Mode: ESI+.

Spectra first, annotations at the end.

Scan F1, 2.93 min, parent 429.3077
> <70.0655, 12> "C4H8N+"
> <72.0811, 71> "C4H10N+"
> <84.0446, 4>
> <84.0811, 8> "C5H10N+"
> <86.0966, 100> "C5H12N+"
> <87.0999, 4>
> <116.0707, 4> "C5H10NO2+"
> <120.0809, 22> "C8H10N+"
> <129.1023, 5> "C6H13N2O+"
> <136.0757, 6> "C8H10NO+"
> <143.1183, 8> "C7H15N2O+"
> <171.1138, 5> "C8H15N2O2+"
> <171.1493, 39> "C9H19N2O+"
> <185.1653, 13> "C10H21N2O+"
> <199.1443, 33> "C10H19N2O2+"
> <199.1807, 8> "C11H23N2O+"
> <203.1383, 4> "C9H19N2O3+"
> <213.1604, 7> "C11H21N2O2+"
> <231.1707, 34> "C11H23N2O3+"
> <273.1234, 6>
> <274.1271, 4>
> <312.2278, 5> "C16H30N3O3+"
Scan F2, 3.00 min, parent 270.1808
> <67.0547, 6> "C5H7+"
> <69.0705, 5> "C5H9+"
> <70.0654, 9> "C4H8N+"
> <71.0494, 5> "C4H7O+"
> <72.0811, 6> "C4H10N+"
> <84.0809, 24> "C5H10N+"
> <86.0965, 9> "C5H12N+"
> <95.0853, 5> "C7H11+"
> <102.1326, 4>
> <103.0285, 4>
> <105.0700, 7> "C8H9+"
> <107.0492, 5> "C7H7O+"
> <109.1014, 5> "C8H13+"
> <110.0711, 7> "C5H8N3+"
> <120.0808, 9> "C8H10N+"
> <132.0770, 10> "C4H10N3O2+"
> <145.1015, 9> "C11H13+"
> <149.0952, 5>
> <182.1546, 5> "C11H20NO+ (loss of C2H4N2O2)"
> <224.1775, 18>
> <252.1709, 100> "C13H22N3O2+ (loss of H2O)"
> <270.1815, 56> "C13H24N3O3+ (precursor)"
Scan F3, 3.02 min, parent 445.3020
> <70.0655, 11> "C4H8N+"
> <72.0811, 21> "C4H10N+"
> <74.0604, 4> "C3H8NO+"
> <84.0447, 5> "C4H6NO+"
> <84.0809, 7> "C5H10N+"
> <86.0965, 100> "C5H12N+"
> <110.0718, 3>
> <114.0663, 6> "C4H8N3O+"
> <116.0706, 5> "C5H10NO2+"
> <120.0810, 5> "C8H10N+"
> <173.1286, 14> "C8H17N2O2+"
> <185.1653, 4> "C10H21N2O+"
> <187.1442, 25> "C9H19N2O2+"
> <197.1287, 16> "C10H17N2O2+"
> <201.1235, 6> "C9H17N2O3+"
> <215.1394, 14> "C10H19N2O3+"
> <231.1705, 16> "C11H23N2O3+"
> <245.1855, 8> "C12H25N2O3+"
> <310.2119, 6> "C16H28N3O3+"
Scan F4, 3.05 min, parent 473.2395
> <60.0561, 12>
> <70.0654, 4> "C4H8N+"
> <72.0811, 62> "C4H10N+"
> <86.0965, 14> "C5H12N+"
> <89.1075, 3>
> <97.0761, 12> "C5H9N2+"
> <107.0492, 6> "C7H7O+"
> <114.1026, 88> "C5H12N3+"
> <131.1292, 37> "C5H15N4+"
> <185.1649, 3>
> <215.1393, 3>
> <223.0760, 3>
> <243.1341, 5> "C11H19N2O4+"
> <255.1015, 24> "C16H15O3+"
> <297.1117, 37> "C18H17O4+"
> <298.1150, 3>
> <315.1221, 12> "C18H19O5+"
> <325.1068, 6> "C19H17O5+"
> <333.1437, 4> "C17H21N2O5+"
> <414.1915, 6> "C23H28NO6+ (loss of CH5N3)"
> <456.2135, 6> "C24H30N3O6+ (loss of NH3)"
> <473.2398, 100> "C24H33N4O6+ (precursor)"
Scan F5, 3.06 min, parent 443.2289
> <60.0561, 14>
> <72.0811, 68> "C4H10N+"
> <86.0965, 4> "C5H12N+"
> <97.0761, 14> "C5H9N2+"
> <107.0492, 10> "C7H7O+"
> <114.1026, 97> "C5H12N3+"
> <131.1292, 48> "C5H15N4+"
> <225.0912, 16> "C15H13O2+"
> <260.1280, 6> "C15H18NO3+"
> <267.1014, 13> "C17H15O3+"
> <285.1115, 5> "C17H17O4+"
> <295.0960, 4> "C18H15O4+"
> <303.1325, 4>
> <319.1763, 5> "C16H23N4O3+"
> <384.1805, 5> "C22H26NO5+ (loss of CH5N3)"
> <425.2184, 7> "C23H29N4O4+ (loss of H2O)"
> <426.2029, 4> "C23H28N3O5+ (loss of NH3)"
> <443.2291, 100> "C23H31N4O5+ (precursor)"
Scan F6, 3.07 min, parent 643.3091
> <70.0655, 31> "C4H8N+"
> <72.0812, 22> "C4H10N+"
> <84.0810, 11> "C5H10N+"
> <86.0966, 100> "C5H12N+"
> <87.0999, 7>
> <120.0808, 72> "C8H10N+"
> <129.1024, 7> "C6H13N2O+"
> <136.0757, 41> "C8H10NO+"
> <177.1021, 26> "C10H13N2O+"
> <193.0975, 54> "C10H13N2O2+"
> <205.0972, 6> "C11H13N2O2+"
> <219.1351, 7>
> <221.0923, 29> "C11H13N2O3+"
> <233.1645, 6> "C14H21N2O+"
> <261.1602, 8> "C15H21N2O2+"
> <278.1135, 30> "C13H16N3O4+"
> <295.1435, 9> "C18H19N2O2+"
> <323.1392, 8> "C19H19N2O3+"
> <379.1775, 6>
> <397.1869, 20>
> <425.1822, 8>
> <510.2705, 7>
Scan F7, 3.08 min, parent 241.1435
> <69.0338, 37> "C4H5O+"
> <69.0702, 28> "C5H9+"
> <81.0702, 22> "C6H9+"
> <83.0494, 28> "C5H7O+"
> <83.0857, 20> "C6H11+"
> <85.0650, 19> "C5H9O+"
> <93.0699, 35> "C7H9+"
> <95.0856, 31> "C7H11+"
> <99.0805, 17> "C6H11O+"
> <111.0805, 51> "C7H11O+"
> <115.0392, 18> "C5H7O3+"
> <129.0548, 44> "C6H9O3+"
> <129.0911, 46> "C7H13O2+"
> <135.1166, 19> "C10H15+"
> <139.0756, 28> "C8H11O2+"
> <143.0704, 32> "C7H11O3+ (loss of C6H10O)"
> <157.0861, 48> "C8H13O3+ (loss of C5H8O)"
> <159.1170, 18> "C12H15+ (loss of CH6O4)"
> <177.1277, 31> "C12H17O+ (loss of CH2O2 + H2O)"
> <195.1380, 41> "C12H19O2+ (loss of CH2O2)"
> <223.1327, 16> "C13H19O3+ (loss of H2O)"
> <241.1436, 100> "C13H21O4+ (precursor)"
Scan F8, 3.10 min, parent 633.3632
> <70.0654, 100> "C4H8N+"
> <72.0811, 37> "C4H10N+"
> <84.0448, 4>
> <84.0809, 12> "C5H10N+"
> <86.0965, 61> "C5H12N+"
> <110.0712, 11> "C5H8N3+"
> <120.0808, 17> "C8H10N+"
> <129.1024, 5> "C6H13N2O+"
> <136.0757, 24> "C8H10NO+"
> <155.0814, 4>
> <157.1335, 4>
> <169.1337, 73> "C9H17N2O+"
> <171.1499, 4> "C9H19N2O+"
> <173.0927, 5> "C7H13N2O3+"
> <173.1284, 4>
> <193.0976, 5> "C10H13N2O2+"
> <197.1285, 50> "C10H17N2O2+"
> <217.1558, 11> "C10H21N2O3+"
> <296.1961, 12> "C15H26N3O3+"
> <318.1446, 13> "C16H20N3O4+"
> <413.2753, 17> "C20H37N4O5+"
> <474.1672, 9>
Scan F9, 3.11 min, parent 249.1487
> <58.0656, 3>
> <67.0546, 3> "C5H7+"
> <79.0544, 3> "C6H7+"
> <84.0808, 5>
> <86.0965, 2>
> <91.0547, 3> "C7H7+"
> <93.0700, 3> "C7H9+"
> <95.0857, 4> "C7H11+"
> <105.0699, 3> "C8H9+"
> <109.1015, 3> "C8H13+"
> <119.0856, 3> "C9H11+"
> <131.0854, 7> "C10H11+"
> <133.1010, 2> "C10H13+"
> <143.0857, 3> "C11H11+"
> <145.1005, 2> "C11H13+"
> <153.1268, 2> "C10H17O+ (loss of C5H4O2)"
> <175.0757, 2> "C11H11O2+ (loss of C4H10O)"
> <177.0911, 31> "C11H13O2+ (loss of C4H8O)"
> <185.1326, 2> "C14H17+ (loss of CH2O2 + H2O)"
> <213.1487, 6>
> <231.1374, 15> "C15H19O2+ (loss of H2O)"
> <249.1485, 100> "C15H21O3+ (precursor)"
Scan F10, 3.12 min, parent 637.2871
> <86.0966, 12> "C5H12N+"
> <136.0758, 9> "C8H10NO+"
> <140.0706, 40> "C7H10NO2+"
> <148.0757, 22> "C9H10NO+"
> <164.0707, 63> "C9H10NO2+"
> <166.0864, 87> "C9H12NO2+"
> <174.0551, 12> "C10H8NO2+"
> <287.1391, 20> "C16H19N2O3+"
> <297.1232, 13> "C17H17N2O3+"
> <307.1647, 21> "C16H23N2O4+"
> <311.1385, 96> "C18H19N2O3+"
> <312.1450, 27> "C15H22NO6+"
> <313.1175, 10> "C17H17N2O4+"
> <313.1542, 36> "C18H21N2O3+"
> <337.1184, 31> "C19H17N2O4+"
> <338.1252, 13> "C16H20NO7+"
> <339.1343, 26> "C19H19N2O4+"
> <385.1400, 20> "C20H21N2O6+"
> <452.2183, 100> "C25H30N3O5+"
> <453.2219, 17>
> <478.1977, 18> "C26H28N3O6+"
> <619.2764, 9> "C33H39N4O8+ (loss of H2O)"
Scan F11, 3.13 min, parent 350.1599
> <70.0654, 9>
> <72.0811, 6>
> <84.0809, 31>
> <85.0651, 5> "C5H9O+"
> <86.0965, 23>
> <105.0702, 5> "C8H9+"
> <107.0492, 21> "C7H7O+"
> <120.0809, 22>
> <126.0916, 7>
> <130.0863, 20>
> <133.0648, 100> "C9H9O+"
> <157.1342, 5>
> <161.0602, 7> "C10H9O2+"
> <177.0547, 46> "C10H9O3+"
> <179.1546, 8>
> <191.1183, 7>
> <195.0654, 23> "C10H11O4+"
> <196.0975, 5> "C10H14NO3+"
> <221.0816, 7> "C12H13O4+"
> <255.1016, 12> "C16H15O3+ (loss of C2H9NO3)"
> <297.1117, 79> "C18H17O4+ (loss of 2 H2O + NH3)"
> <298.1158, 6>
Scan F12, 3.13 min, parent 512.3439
> <70.0655, 95> "C4H8N+"
> <72.0811, 90> "C4H10N+"
> <84.0810, 23> "C5H10N+"
> <86.0966, 100> "C5H12N+"
> <101.0713, 5> "C4H9N2O+"
> <110.0710, 7> "C5H8N3+"
> <120.0807, 44> "C8H10N+"
> <126.0217, 14>
> <129.1026, 16> "C6H13N2O+"
> <136.0759, 11> "C8H10NO+"
> <141.1022, 58> "C7H13N2O+"
> <149.0604, 5> "C9H9O2+"
> <169.0974, 83> "C8H13N2O2+"
> <169.1337, 29> "C9H17N2O+"
> <185.1647, 12> "C10H21N2O+"
> <197.1286, 21> "C10H17N2O2+"
> <211.1446, 6> "C11H19N2O2+"
> <213.1598, 5> "C11H21N2O2+"
> <268.1652, 46> "C13H22N3O3+"
> <282.1797, 6>
> <353.2562, 6> "C18H33N4O3+"
> <381.2499, 17> "C19H33N4O4+"
Scan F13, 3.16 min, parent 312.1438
> <70.0654, 4> "C4H8N+"
> <81.0703, 4> "C6H9+"
> <84.0809, 9> "C5H10N+"
> <86.0966, 11> "C5H12N+"
> <93.0700, 4>
> <107.0492, 14> "C7H7O+"
> <110.0599, 4> "C6H8NO+"
> <120.0809, 9> "C8H10N+"
> <124.0758, 100> "C7H10NO+"
> <138.0916, 18> "C8H12NO+"
> <166.0864, 32> "C9H12NO2+"
> <198.1125, 3>
> <206.1178, 7> "C12H16NO2+"
> <229.0754, 4>
> <234.1131, 22> "C13H16NO3+ (loss of C2H6O3)"
> <248.1290, 4>
> <265.0846, 4>
> <276.1237, 10> "C15H18NO4+ (loss of 2 H2O)"
> <283.0963, 10>
> <284.1001, 4>
> <294.1337, 23> "C15H20NO5+ (loss of H2O)"
> <312.1435, 20> "C15H22NO6+ (precursor)"
Scan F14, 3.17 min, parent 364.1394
> <70.0655, 5>
> <72.0811, 3>
> <81.0701, 3>
> <84.0809, 5>
> <86.0964, 9>
> <107.0493, 5> "C7H7O+"
> <109.0650, 3>
> <120.0811, 6>
> <219.0814, 3>
> <223.0759, 6> "C15H11O2+"
> <241.0856, 7> "C15H13O3+"
> <265.0862, 13> "C17H13O3+ (loss of CH9NO4)"
> <269.0809, 4>
> <283.0962, 70> "C17H15O4+ (loss of CH7NO3)"
> <284.0990, 7>
> <291.1960, 4>
> <293.0802, 4>
> <311.0909, 100> "C18H15O5+ (loss of 2 H2O + NH3)"
> <312.0948, 10>
> <329.1019, 13> "C18H17O6+ (loss of H2O + NH3)"
Scan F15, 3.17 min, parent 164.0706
> <100.0244, 16>
> <113.9635, 3>
> <116.9662, 12>
> <118.0348, 3>
> <121.0651, 3>
> <136.0758, 100> "C8H10NO+ (loss of CO)"
> <137.0791, 3>
> <139.9818, 21>
> <140.0297, 6>
> <140.9819, 6>
> <141.0245, 3>
> <141.9785, 12>
> <164.0708, 32> "C9H10NO2+ (precursor)"
Scan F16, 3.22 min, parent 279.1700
> <84.0808, 5>
> <86.0965, 100> "C5H12N+"
> <113.0597, 9>
> <120.0808, 15> "C8H10N+"
> <166.0866, 10> "C9H12NO2+"
> <204.0441, 6>
Scan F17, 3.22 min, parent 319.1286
> <84.0810, 10> "C5H10N+"
> <86.0966, 15> "C5H12N+"
> <120.0806, 6> "C8H10N+"
> <124.0755, 6> "C7H10NO+"
> <136.0759, 12> "C8H10NO+"
> <148.0758, 16> "C9H10NO+"
> <152.0708, 15> "C8H10NO2+"
> <154.0867, 6> "C8H12NO2+"
> <166.0866, 25> "C9H12NO2+"
> <194.0816, 32> "C10H12NO3+"
> <196.0969, 28> "C10H14NO3+"
> <240.0886, 5>
> <241.0970, 50> "C14H13N2O2+ (loss of C2H6O3)"
> <255.1125, 100> "C15H15N2O2+ (loss of CH2O2 + H2O)"
> <256.0963, 58> "C15H14NO3+ (loss of CH5NO2)"
> <257.1007, 6>
> <259.1438, 6>
> <273.1595, 11>
> <283.1070, 78> "C16H15N2O3+ (loss of 2 H2O)"
> <301.1178, 39> "C16H17N2O4+ (loss of H2O)"
> <301.1533, 15>
> <302.1007, 47>
Scan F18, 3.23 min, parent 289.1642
> <81.0700, 16> "C6H9+"
> <93.0700, 22> "C7H9+"
> <95.0855, 23> "C7H11+"
> <97.0649, 15> "C6H9O+"
> <107.0856, 15> "C8H11+"
> <109.0649, 21> "C7H9O+"
> <121.0648, 64> "C8H9O+"
> <133.1010, 15> "C10H13+"
> <139.0754, 24> "C8H11O2+"
> <147.1169, 34> "C11H15+"
> <161.1331, 15> "C12H17+"
> <165.1275, 16> "C11H17O+"
> <171.1169, 15> "C13H15+"
> <175.1118, 29> "C12H15O+"
> <189.1272, 27> "C13H17O+"
> <193.1225, 47> "C12H17O2+ (loss of C2H8O4)"
> <199.1116, 29> "C14H15O+ (loss of H10O5)"
> <207.1380, 16> "C13H19O2+ (loss of CH6O4)"
> <211.1329, 61> "C12H19O3+ (loss of C2H6O3)"
> <217.1226, 100> "C14H17O2+ (loss of H8O4)"
> <235.1331, 72> "C14H19O3+ (loss of 3 H2O)"
> <253.1434, 36> "C14H21O4+ (loss of 2 H2O)"
Scan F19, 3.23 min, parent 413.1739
> <70.0654, 6> "C4H8N+"
> <72.0446, 11> "C3H6NO+"
> <72.0810, 7> "C4H10N+"
> <86.0965, 11> "C5H12N+"
> <102.0373, 8> "C4H8NS+"
> <107.0492, 48> "C7H7O+"
> <110.0713, 17>
> <114.0373, 10> "C5H8NS+"
> <131.0636, 10> "C5H11N2S+"
> <132.0477, 16> "C5H10NOS+"
> <136.0757, 28> "C8H10NO+"
> <142.0864, 6> "C7H12NO2+"
> <149.0745, 55> "C5H13N2OS+"
> <156.0768, 19>
> <159.0589, 8> "C6H11N2OS+"
> <164.0707, 19> "C9H10NO2+"
> <206.0814, 100> "C11H12NO3+"
> <207.0846, 6>
> <261.1263, 5> "C11H21N2O3S+"
> <283.1107, 86> "C13H19N2O3S+"
> <284.1143, 7>
> <395.1634, 38> "C19H27N2O5S+ (loss of H2O)"
Scan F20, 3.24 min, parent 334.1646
> <70.0655, 8>
> <81.0701, 6> "C6H9+"
> <84.0809, 15>
> <86.0966, 9>
> <95.0854, 6> "C7H11+"
> <105.0699, 7> "C8H9+"
> <107.0492, 28> "C7H7O+"
> <109.1012, 11> "C8H13+"
> <133.0648, 58> "C9H9O+"
> <137.0957, 6> "C9H13O+"
> <145.0650, 16> "C10H9O+"
> <153.0910, 7> "C9H13O2+"
> <161.0603, 6> "C10H9O2+"
> <164.0707, 7> "C9H10NO2+"
> <182.0816, 7> "C9H12NO3+"
> <187.0755, 29> "C12H11O2+"
> <205.0855, 16> "C12H13O3+"
> <239.1070, 8> "C16H15O2+ (loss of C2H9NO3)"
> <263.1069, 18> "C18H15O2+ (loss of H9NO3)"
> <271.1702, 13>
> <281.1169, 100> "C18H17O3+ (loss of 2 H2O + NH3)"
> <282.1205, 10>
Scan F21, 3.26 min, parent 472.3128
> <70.0654, 12> "C4H8N+"
> <72.0811, 10> "C4H10N+"
> <84.0810, 5> "C5H10N+"
> <86.0965, 100> "C5H12N+"
> <114.1027, 8> "C5H12N3+"
> <120.0807, 4> "C8H10N+"
> <130.0865, 3>
> <132.1019, 4> "C6H14NO2+"
> <141.1024, 9> "C7H13N2O+"
> <155.1180, 12> "C8H15N2O+"
> <183.1127, 13> "C9H15N2O2+"
> <199.1803, 4> "C11H23N2O+"
> <200.1393, 75> "C9H18N3O2+"
> <201.1236, 5> "C9H17N2O3+"
> <228.1344, 29> "C10H18N3O3+"
> <245.1860, 15> "C12H25N2O3+"
> <297.1121, 3>
> <341.2183, 8> "C16H29N4O4+"
Scan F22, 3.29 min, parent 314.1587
> <55.0547, 15> "C4H7+"
> <70.0655, 6> "C4H8N+"
> <83.0857, 28> "C6H11+"
> <84.0809, 3>
> <86.0966, 6> "C5H12N+"
> <114.0665, 3>
> <126.0914, 100> "C7H12NO+"
> <149.0600, 6> "C9H9O2+"
> <196.1333, 4> "C11H18NO2+"
> <236.1282, 14> "C13H18NO3+ (loss of C2H6O3)"
> <250.1439, 4> "C14H20NO3+ (loss of CH2O2 + H2O)"
> <278.1389, 8> "C15H20NO4+ (loss of 2 H2O)"
> <296.1504, 8> "C15H22NO5+ (loss of H2O)"
> <314.1588, 11> "C15H24NO6+ (precursor)"
Scan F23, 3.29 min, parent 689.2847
> <70.0654, 69> "C4H8N+"
> <72.0811, 36> "C4H10N+"
> <84.0444, 8> "C4H6NO+"
> <84.0810, 15> "C5H10N+"
> <86.0964, 79> "C5H12N+"
> <110.0713, 14> "C5H8N3+"
> <116.0707, 6> "C5H10NO2+"
> <120.0813, 26> "C8H10N+"
> <129.1020, 9> "C6H13N2O+"
> <136.0757, 16> "C8H10NO+"
> <141.1022, 5> "C7H13N2O+"
> <147.1128, 4> "C6H15N2O2+"
> <185.1648, 29> "C10H21N2O+"
> <213.1241, 6>
> <213.1589, 34> "C11H21N2O2+"
> <279.1342, 22> "C14H19N2O4+"
> <312.2276, 20> "C16H30N3O3+"
> <343.1659, 57>
> <344.1734, 100> "C15H27N3O4P+"
> <345.1747, 4>
> <422.1797, 4> "C14H33NO11P+"
> <689.2882, 6> "C22H50N4O18P+ (precursor)"
Scan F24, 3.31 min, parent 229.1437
> <67.0546, 7> "C5H7+"
> <69.0702, 6> "C5H9+"
> <81.0700, 22> "C6H9+"
> <83.0491, 4> "C5H7O+"
> <91.0543, 11> "C7H7+"
> <93.0699, 4> "C7H9+"
> <97.0647, 6> "C6H9O+"
> <105.0700, 18> "C8H9+"
> <107.0856, 6> "C8H11+"
> <109.0650, 5> "C7H9O+"
> <119.0856, 17> "C9H11+"
> <121.1013, 13> "C9H13+"
> <123.1168, 22> "C9H15+"
> <133.1014, 7> "C10H13+ (loss of C2H8O4)"
> <147.1169, 100> "C11H15+ (loss of CH6O4)"
> <148.1200, 4>
> <157.1013, 19> "C12H13+ (loss of H8O4)"
> <165.1275, 41> "C11H17O+ (loss of CH2O2 + H2O)"
> <175.1117, 22> "C12H15O+ (loss of 3 H2O)"
> <193.1224, 8> "C12H17O2+ (loss of 2 H2O)"
> <211.1332, 4>
> <229.1435, 79> "C12H21O4+ (precursor)"
Scan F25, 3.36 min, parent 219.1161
> <70.0654, 3>
> <71.0495, 19> "C4H7O+"
> <72.0446, 14> "C3H6NO+"
> <78.0375, 10> "C2H8NS+"
> <88.0758, 8> "C4H10NO+"
> <100.0757, 13> "C5H10NO+"
> <102.0373, 14> "C4H8NS+"
> <106.0860, 4> "C4H12NO2+"
> <114.0372, 7> "C5H8NS+"
> <120.0481, 4> "C4H10NOS+ (loss of C5H9NO)"
> <131.0526, 4>
> <131.0638, 11> "C5H11N2S+ (loss of C4H8O2)"
> <132.0478, 15> "C5H10NOS+ (loss of C4H9NO)"
> <142.0864, 100> "C7H12NO2+ (loss of C2H7NS)"
> <148.0788, 4>
> <149.0745, 48> "C5H13N2OS+ (loss of C4H6O)"
> <200.2013, 5>
> <219.1171, 14> "C9H19N2O2S+ (precursor)"

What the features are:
F1 (429.3077): C21H41N4O5+; most likely C21H40N4O5 as [M+H]+. No structure assigned.
Possible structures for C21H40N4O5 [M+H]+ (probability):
  CC(C)CC(NC(=O)C(NC(=O)C(N)C(C)C)C(C)C)C(=O)NC(C(=O)O)C(C)C (in silico): 0.09
  CCC(C)C(NC(=O)C(NC(=O)C(N)C(C)C)C(C)C)C(=O)NC(C(=O)O)C(C)C (in silico): 0.03
  none of these: 0.88
F2 (270.1808): C13H24N3O3+; most likely C13H23N3O3 as [M+H]+. No structure assigned.
F3 (445.3020): C21H41N4O6+; most likely C21H40N4O6 as [M+H]+. No structure assigned.
F4 (473.2395): C24H33N4O6+; most likely C24H32N4O6 as [M+H]+. No structure assigned.
F5 (443.2289): C23H31N4O5+; most likely C23H30N4O5 as [M+H]+. No structure assigned.
F6 (643.3091): C31H43N6O9+; most likely C31H42N6O9 as [M+H]+. No structure assigned. Likely class: Polypeptides.
F7 (241.1435): C13H21O4+; most likely C13H20O4 as [M+H]+. No structure assigned.
F8 (633.3632): C31H49N6O8+; most likely C31H48N6O8 as [M+H]+. No structure assigned. Likely class: Polypeptides.
Possible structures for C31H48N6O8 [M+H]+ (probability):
  CC(C)C(NC(=O)C(NC(=O)C(NC(=O)C1CCCN1C(=O)C(Cc1ccc(O)cc1)NC(=O)CN)C(C)C)C(C)C)C(=O)O (in silico): 0.22
  none of these: 0.78
F9 (249.1487): Level 4: C15H21O3+.
F10 (637.2871): C33H41N4O9+; most likely C33H40N4O9 as [M+H]+. No structure assigned. Likely class: Tetrapyrroles and derivatives.
Possible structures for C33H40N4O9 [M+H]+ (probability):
  CC1=C(CCC(=O)O)C(=Cc2[nH]c(CC3NC(=O)C(C(O)CO)=C3C)c(C)c2CCC(=O)O)N=C1C=C1NC(=O)C(C)=C1CCO (in silico): 0.06
  Cc1c(C=O)[nH]c(Cc2[nH]c3c(c2C)C(=O)C(C(=O)O)C3c2[nH]c(CC3NC(=O)C(CO)C3C)c(C)c2CCC(=O)O)c1CCO (in silico): 0.05
  none of these: 0.89
F11 (350.1599): Ion formula C18H24NO6+; adduct and structure open.
F12 (512.3439): C25H46N5O6+; most likely C25H45N5O6 as [M+H]+. No structure assigned. Likely class: Polypeptides.
F13 (312.1438): Ion formula C15H22NO6+; adduct and structure open.
F14 (364.1394): C18H22NO7+; most likely C18H18O7 as [M+NH4]+. No structure assigned.
F15 (164.0706): Ion formula C9H10NO2+; adduct and structure open. This ion alone may not settle the call.
F16 (279.1700): Level 2: H-Leu-Phe-OH | C15H22N2O3 | [M+H]+ | CC(C)CC(N)C(=O)NC(Cc1ccccc1)C(=O)O No standard was run, so an isomer is possible. Belongs to Organic acids and derivatives / Carboxylic acids and derivatives.
F17 (319.1286): C16H19N2O5+; most likely C16H18N2O5 as [M+H]+. No structure assigned.
Possible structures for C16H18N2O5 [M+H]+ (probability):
  C=CC1=C(C)C(=O)NC1(O)C=C1NC(=O)C(CCC(=O)O)=C1C: 0.10
  C=CC1=C(C)C(O)(C=C2NC(=O)C(CCC(=O)O)=C2C)NC1=O: 0.04
  none of these: 0.86
F18 (289.1642): C14H25O6+; most likely C14H24O6 as [M+H]+. No structure assigned.
Possible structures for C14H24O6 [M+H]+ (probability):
  3,10-dihydroxy-4,9-dimethyldodec-6-enedioic acid, CC(CC=CCC(C)C(O)CC(=O)O)C(O)CC(=O)O: 0.30
  none of these: 0.70
F19 (413.1739): C19H29N2O6S+; most likely C19H28N2O6S as [M+H]+. No structure assigned. Likely class: Carboxylic acids and derivatives.
Possible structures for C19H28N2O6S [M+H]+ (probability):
  CC(C)(CO)C(O)C(=O)NCCC(=O)NCCSC(=O)Cc1ccc(O)cc1 (in silico): 0.18
  none of these: 0.82
F20 (334.1646): C18H24NO5+; most likely C18H20O5 as [M+NH4]+. No structure assigned.
F21 (472.3128): C22H42N5O6+; most likely C22H41N5O6 as [M+H]+. No structure assigned.
F22 (314.1587): Ion formula C15H24NO6+; adduct and structure open. Likely class: Carboxylic acids and derivatives.
F23 (689.2847): The ion is best explained as C22H50N4O18P+.
F24 (229.1437): C12H20O4, seen as [M+H]+: FA 12:2;O2. Class: fatty acid.
F25 (219.1161): C9H19N2O2S+; most likely C9H18N2O2S as [M+H]+. No structure assigned. Likely class: Carboxylic acids and derivatives.
Possible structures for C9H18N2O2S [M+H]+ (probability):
  CC(C)C(=O)NCCC(=O)NCCS (in silico): 0.16
  N-[3-oxo-3-(2-sulfanylethylamino)propyl]butanamide, CCCC(=O)NCCC(=O)NCCS: 0.08
  none of these: 0.76
